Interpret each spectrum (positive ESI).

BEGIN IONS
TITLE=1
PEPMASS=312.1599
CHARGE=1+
145.050 115
168.078 60
178.075 217
178.984 54
179.085 513 C14H11+ (C5H11NO3 lost)
186.849 61
187.064 61
189.066 250
190.072 152
195.081 55 C14H11O+ (C5H11NO2 lost)
207.079 999 C15H11O+ (C4H11NO2 lost)
208.081 450
210.108 55
235.073 543 C16H11O2+ (C3H11NO lost)
236.073 87
253.083 274 C16H13O3+ (C3H9N lost)
254.087 68
255.093 75
END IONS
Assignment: The ion is C19H22NO3+. Confidence 0.99. Retention 3.1 min.

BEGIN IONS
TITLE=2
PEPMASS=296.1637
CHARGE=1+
189.069 100
190.077 221
191.083 999 C15H11+ (C4H11NO2 lost)
192.085 207
201.068 73 C16H9+ (C3H13NO2 lost)
218.069 55
219.078 535 C16H11O+ (C3H11NO lost)
220.082 120
237.089 294 C16H13O2+ (C3H9N lost)
238.090 68
END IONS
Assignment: The ion is C19H22NO2+. Likely class: Aporphines. Confidence 1.00. Retention 3.4 min.

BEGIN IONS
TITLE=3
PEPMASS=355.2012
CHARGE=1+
99.036 110
103.050 119 C3H7N2O2+
105.068 112 C8H9+
117.054 110 C5H9O3+
129.050 147
144.078 999
145.085 165 C7H13O3+
155.064 117
157.078 128
162.094 108
170.102 110
194.121 108
210.100 112
219.100 119 C13H15O3+ (C8H12N2 lost)
247.247 115
256.091 126
320.150 126
353.182 149
END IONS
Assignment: The ion is C21H27N2O3+. Confidence 0.97. Retention 3.4 min.

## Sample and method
Acquired on: maXis
Study design: A library of known pharmacologically active compounds was pooled by plate row and analysed by LC-MS/MS to build reference spectra for a spectral library. Each run holds a pool of compounds from one library stock plate, with no biological comparison.
Dose: 10 µM
Extract: methanol
Run type: standard
Dataset: NIH Pharmacologically Active Library
Accession: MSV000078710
